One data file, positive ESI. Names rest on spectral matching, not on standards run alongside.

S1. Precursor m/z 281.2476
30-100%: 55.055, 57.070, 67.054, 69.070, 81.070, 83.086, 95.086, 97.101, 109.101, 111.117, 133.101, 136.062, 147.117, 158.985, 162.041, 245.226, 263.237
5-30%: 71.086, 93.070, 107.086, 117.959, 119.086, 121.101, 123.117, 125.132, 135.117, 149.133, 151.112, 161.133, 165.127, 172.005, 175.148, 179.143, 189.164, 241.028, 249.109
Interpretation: The ion is C18H33O2+. Class: Fatty Acyls. Eluted at 45 s.
Annotated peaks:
263.237 C18H31O+ (H2O lost)
245.226 C18H29+ (2 H2O lost)
179.143 C12H19O+
165.127 C11H17O+
151.112 C10H15O+
149.133 C11H17+
147.117 C11H15+
135.117 C10H15+
125.132 C9H17+
123.117 C9H15+
119.086 C9H11+
111.117 C8H15+
109.101 C8H13+
107.086 C8H11+
97.101 C7H13+
95.086 C7H11+
93.070 C7H9+
83.086 C6H11+
81.070 C6H9+
71.086 C5H11+
69.070 C5H9+
67.054 C5H7+
57.070 C4H9+
55.055 C4H7+

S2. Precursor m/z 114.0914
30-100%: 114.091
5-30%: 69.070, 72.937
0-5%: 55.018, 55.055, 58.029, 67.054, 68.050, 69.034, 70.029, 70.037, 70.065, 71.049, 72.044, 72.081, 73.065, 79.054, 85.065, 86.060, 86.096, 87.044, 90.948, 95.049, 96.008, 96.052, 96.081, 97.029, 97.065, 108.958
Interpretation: The ion is C6H12NO+. Eluted at 45 s.
Annotated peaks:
114.091 C6H12NO+ precursor
97.065 C6H9O+ (NH3 lost)
96.081 C6H10N+ (H2O lost)
86.096 C5H12N+ (CO lost)
86.060 C4H8NO+ (C2H4 lost)
85.065 C5H9O+ (CH3N lost)
79.054 C6H7+ (H2O + NH3 lost)
73.065 C4H9O+ (C2H3N lost)
72.081 C4H10N+ (C2H2O lost)
72.044 C3H6NO+ (C3H6 lost)
71.049 C4H7O+ (C2H5N lost)
70.065 C4H8N+ (C2H4O lost)
70.029 C3H4NO+ (C3H8 lost)
69.070 C5H9+ (CH3NO lost)
69.034 C4H5O+ (C2H7N lost)
68.050 C4H6N+ (C2H6O lost)
67.054 C5H7+ (CH5NO lost)
58.029 C2H4NO+ (C4H8 lost)
55.055 C4H7+ (C2H5NO lost)
55.018 C3H3O+ (C3H9N lost)
Chance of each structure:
Caprolactam, OC1=NCCCCC1 as [M+H]+: 19%
Aminocaproic acid, NCCCCCC(=O)O as [M+H-H2O]+: 15%
none of these: 66%

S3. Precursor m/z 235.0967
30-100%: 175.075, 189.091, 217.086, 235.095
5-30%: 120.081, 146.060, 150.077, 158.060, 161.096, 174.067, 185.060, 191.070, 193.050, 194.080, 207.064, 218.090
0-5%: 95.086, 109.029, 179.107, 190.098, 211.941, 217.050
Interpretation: Likely formula C13H14O4 ([M+H]+, ion C13H15O4+). Eluted at 46 s.
Annotated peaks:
235.095 C13H15O4+ precursor
217.086 C13H13O3+ (H2O lost)
207.064 C11H11O4+ (C2H4 lost)
193.050 C10H9O4+ (C3H6 lost)
191.070 C11H11O3+ (C2H4O lost)
189.091 C12H13O2+ (CH2O2 lost)
185.060 C12H9O2+ (CH6O2 lost)
179.107 C11H15O2+ (C2O2 lost)
175.075 C11H11O2+ (C2H4O2 lost)
174.067 C11H10O2+•
161.096 C11H13O+ (C2H2O3 lost)
109.029 C6H5O2+
95.086 C7H11+

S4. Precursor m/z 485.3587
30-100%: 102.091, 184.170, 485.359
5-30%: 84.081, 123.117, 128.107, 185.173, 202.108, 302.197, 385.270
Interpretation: Likely formula C26H48N2O6 ([M+H]+, ion C26H49N2O6+). Class: Piperidines. Eluted at 49 s.
Annotated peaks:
485.359 C26H49N2O6+ precursor
385.270 C20H37N2O5+
302.197 C15H28NO5+
202.108 C9H16NO4+
184.170 C11H22NO+
128.107 C7H14NO+
123.117 C9H15+
102.091 C5H12NO+
84.081 C5H10N+
Chance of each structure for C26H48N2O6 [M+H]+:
CC1(C)CC(OC(=O)CCC(=O)OC2CC(C)(C)N(CCO)C(C)(C)C2)CC(C)(C)N1CCO: 49%
CCON1C(C)(C)CC(OC(=O)CCC(=O)OC2CC(C)(C)N(OCC)C(C)(C)C2)CC1(C)C: 5%
none of these: 46%

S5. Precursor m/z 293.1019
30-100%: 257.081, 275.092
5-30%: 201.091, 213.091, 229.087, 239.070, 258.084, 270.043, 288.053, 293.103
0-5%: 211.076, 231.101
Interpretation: Formula C15H16O6, ion [M+H]+. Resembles Altenuene (COc1cc(O)c2c(c1)C1=CC(O)C(O)CC1(C)OC2=O) but not peak for peak; possibly an isomer. Eluted at 50 s.
Annotated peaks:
293.103 C15H17O6+ precursor
275.092 C15H15O5+ (H2O lost)
257.081 C15H13O4+ (2 H2O lost)
239.070 C15H11O3+ (3 H2O lost)
231.101 C14H15O3+ (CH2O3 lost)
229.087 C14H13O3+ (CH2O2 + H2O lost)
213.091 C14H13O2+ (CH4O4 lost)
211.076 C14H11O2+ (CH6O4 lost)
201.091 C13H13O2+ (C2H4O4 lost)

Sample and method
Organism or sample type: Alternaria
Instrument: Q Exactive
Time: 3 weeks
Material: fungal culture extract
Extract: ethyl acetate
Method: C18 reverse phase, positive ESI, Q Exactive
Study: Chemical and Genetic Fungal Diversity
